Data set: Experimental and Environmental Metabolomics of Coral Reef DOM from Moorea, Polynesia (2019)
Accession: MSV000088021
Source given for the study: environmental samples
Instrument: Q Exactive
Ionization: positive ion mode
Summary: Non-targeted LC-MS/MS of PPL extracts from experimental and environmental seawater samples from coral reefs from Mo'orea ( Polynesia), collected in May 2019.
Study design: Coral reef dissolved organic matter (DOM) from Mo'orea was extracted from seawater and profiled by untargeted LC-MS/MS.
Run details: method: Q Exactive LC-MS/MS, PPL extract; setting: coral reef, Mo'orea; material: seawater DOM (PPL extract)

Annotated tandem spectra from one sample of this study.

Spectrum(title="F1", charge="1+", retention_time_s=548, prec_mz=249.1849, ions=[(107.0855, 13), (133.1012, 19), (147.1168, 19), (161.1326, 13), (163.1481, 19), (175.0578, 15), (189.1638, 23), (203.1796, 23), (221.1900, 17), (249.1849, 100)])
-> Ion formula C16H25O2+; adduct and structure open. Confidence 1.00.
Peak assignments: 107.0855 C8H11+; 133.1012 C10H13+; 147.1168 C11H15+; 161.1326 C12H17+; 163.1481 C12H19+; 189.1638 C14H21+; 203.1796 C15H23+; 221.1900 C15H25O+; 249.1849 precursor

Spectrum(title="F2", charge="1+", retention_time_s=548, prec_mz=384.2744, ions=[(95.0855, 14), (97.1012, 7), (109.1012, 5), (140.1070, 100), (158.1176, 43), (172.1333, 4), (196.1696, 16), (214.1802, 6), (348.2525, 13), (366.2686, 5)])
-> Ion C21H38NO5+, likely [M+H]+ of C21H37NO5; structure open. Confidence 0.97.
Peak assignments: 95.0855 C7H11+; 97.1012 C7H13+; 109.1012 C8H13+; 140.1070 C8H14NO+; 158.1176 C8H16NO2+; 172.1333 C9H18NO2+; 196.1696 C12H22NO+; 214.1802 C12H24NO2+; 348.2525 C21H34NO3+
Structure candidates for C21H37NO5 [M+H]+, most likely first: O=C(O)CCCCCCCCCCCC(=O)NCC1CCC(C(=O)O)CC1 (in silico), p=12%; other, p=88%

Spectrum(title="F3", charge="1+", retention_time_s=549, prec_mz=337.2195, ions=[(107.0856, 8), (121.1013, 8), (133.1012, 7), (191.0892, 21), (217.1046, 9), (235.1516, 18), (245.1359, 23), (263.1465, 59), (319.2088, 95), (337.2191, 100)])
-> Precursor ion composition C20H33O2S+; no structure assigned.
Peak assignments: 107.0856 C8H11+; 121.1013 C9H13+; 133.1012 C10H13+; 191.0892 C12H15S+; 235.1516 C15H23S+; 263.1465 C16H23OS+; 319.2088 C20H31OS+; 337.2191 precursor

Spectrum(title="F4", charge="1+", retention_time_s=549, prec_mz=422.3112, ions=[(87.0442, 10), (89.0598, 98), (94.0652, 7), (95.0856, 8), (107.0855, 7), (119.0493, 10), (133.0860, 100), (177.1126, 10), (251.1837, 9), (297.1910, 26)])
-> Best ion formula, uncertain: C21H44NO7+. Another ion of the same compound would help confirm this. Confidence 0.76.
Peak assignments: 87.0442 C4H7O2+; 89.0598 C4H9O2+; 94.0652 C6H8N+; 95.0856 C7H11+; 107.0855 C8H11+; 119.0493 C8H7O+; 133.0860 C6H13O3+; 177.1126 C8H17O4+; 297.1910 C13H29O7+

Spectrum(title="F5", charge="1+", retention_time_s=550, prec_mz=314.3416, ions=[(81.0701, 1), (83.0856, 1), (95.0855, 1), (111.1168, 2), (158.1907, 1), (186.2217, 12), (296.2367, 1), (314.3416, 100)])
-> Ion formula C20H44NO+; adduct and structure open. Confidence 0.99.
Peak assignments: 81.0701 C6H9+; 83.0856 C6H11+; 95.0855 C7H11+; 111.1168 C8H15+; 158.1907 C10H24N+; 186.2217 C12H28N+; 314.3416 precursor
Structure candidates for C20H44NO [M]+, most likely first: decyl-(8-hydroxyoctyl)-dimethylazanium, CCCCCCCCCC[N+](C)(C)CCCCCCCCO, p=10%; other, p=90%

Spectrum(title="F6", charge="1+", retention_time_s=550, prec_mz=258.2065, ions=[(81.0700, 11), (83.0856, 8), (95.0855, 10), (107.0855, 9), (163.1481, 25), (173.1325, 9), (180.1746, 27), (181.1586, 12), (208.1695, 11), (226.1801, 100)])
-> Ion formula C14H28NO3+; adduct and structure open. Confidence 1.00.
Peak assignments: 81.0700 C6H9+; 83.0856 C6H11+; 95.0855 C7H11+; 107.0855 C8H11+; 163.1481 C12H19+; 173.1325 C13H17+; 180.1746 C12H22N+; 181.1586 C12H21O+; 208.1695 C13H22NO+; 226.1801 C13H24NO2+

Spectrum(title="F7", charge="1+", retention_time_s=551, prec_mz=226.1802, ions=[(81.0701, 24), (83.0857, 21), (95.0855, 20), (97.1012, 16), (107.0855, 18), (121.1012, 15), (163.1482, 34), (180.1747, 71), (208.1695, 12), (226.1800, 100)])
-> Level 3: related to the [M+H-H2O]+ ion of Brassylic acid, O=C(O)CCCCCCCCCCCC(=O)O, with +HN -O (-0.9840 Da). That gives C13H24NO2+. Probably O replaced by NH (such as acid to amide); the site is not known. The formula is firmer than the structure. Possibly an in-source product of F6.
Peak assignments: 81.0701 C6H9+; 83.0857 C6H11+; 95.0855 C7H11+; 97.1012 C7H13+; 107.0855 C8H11+; 121.1012 C9H13+; 163.1482 C12H19+; 180.1747 C12H22N+; 208.1695 C13H22NO+; 226.1800 precursor

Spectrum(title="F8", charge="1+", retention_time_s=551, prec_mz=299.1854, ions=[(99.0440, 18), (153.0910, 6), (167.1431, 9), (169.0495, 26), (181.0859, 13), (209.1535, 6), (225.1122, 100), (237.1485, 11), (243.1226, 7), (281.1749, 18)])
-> Ion formula C16H27O5+; adduct and structure open. Confidence 0.97.
Peak assignments: 99.0440 C5H7O2+; 153.0910 C9H13O2+; 167.1431 C11H19O+; 169.0495 C8H9O4+; 181.0859 C10H13O3+; 209.1535 C13H21O2+; 225.1122 C12H17O4+; 237.1485 C14H21O3+; 243.1226 C12H19O5+; 281.1749 C16H25O4+

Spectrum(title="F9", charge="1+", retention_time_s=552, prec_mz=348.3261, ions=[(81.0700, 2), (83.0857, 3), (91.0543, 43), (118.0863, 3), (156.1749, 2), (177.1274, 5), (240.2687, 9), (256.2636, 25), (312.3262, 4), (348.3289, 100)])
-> No confident match or formula.

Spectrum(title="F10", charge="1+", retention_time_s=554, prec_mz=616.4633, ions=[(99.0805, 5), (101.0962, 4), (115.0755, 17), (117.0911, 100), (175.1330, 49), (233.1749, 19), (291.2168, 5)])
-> [M+NH4]+ of C30H62O11: PPG (10), CC(O)COC(C)COC(C)COC(C)COC(C)COC(C)COC(C)COC(C)COC(C)COC(C)CO, or an isomer much like it. Confidence 0.95.
Peak assignments: 99.0805 C6H11O+; 101.0962 C6H13O+; 115.0755 C6H11O2+; 117.0911 C6H13O2+; 175.1330 C9H19O3+; 233.1749 C12H25O4+; 291.2168 C15H31O5+
Structure candidates for C30H62O11 [M+NH4]+, most likely first: PPG (10), CC(O)COC(C)COC(C)COC(C)COC(C)COC(C)COC(C)COC(C)COC(C)COC(C)CO, p=48%; CC(O)COC(C)COC(C)COC(C)COC(C)COCC(C)OCC(C)OCC(C)OCC(C)OCC(C)O, p=10%; other, p=42%

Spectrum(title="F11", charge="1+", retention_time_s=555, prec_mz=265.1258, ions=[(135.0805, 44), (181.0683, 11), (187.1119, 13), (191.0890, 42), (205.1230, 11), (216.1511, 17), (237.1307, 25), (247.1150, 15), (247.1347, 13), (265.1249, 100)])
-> Best ion formula, uncertain: C15H21O2S+. Confidence 0.73.
Peak assignments: 135.0805 C9H11O+; 181.0683 C10H13OS+; 187.1119 C13H15O+; 191.0890 C12H15S+; 205.1230 C13H17O2+; 216.1511 C15H20O+•; 237.1307 C14H21OS+; 247.1150 C15H19OS+; 265.1249 precursor

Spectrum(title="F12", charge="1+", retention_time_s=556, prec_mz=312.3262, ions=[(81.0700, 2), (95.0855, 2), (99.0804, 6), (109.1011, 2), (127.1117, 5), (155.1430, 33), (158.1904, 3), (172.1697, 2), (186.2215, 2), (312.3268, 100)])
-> Ion formula C20H42NO+; adduct and structure open. Confidence 0.99.
Peak assignments: 81.0700 C6H9+; 95.0855 C7H11+; 99.0804 C6H11O+; 109.1011 C8H13+; 127.1117 C8H15O+; 155.1430 C10H19O+; 158.1904 C10H24N+; 172.1697 C10H22NO+; 186.2215 C12H28N+; 312.3268 precursor
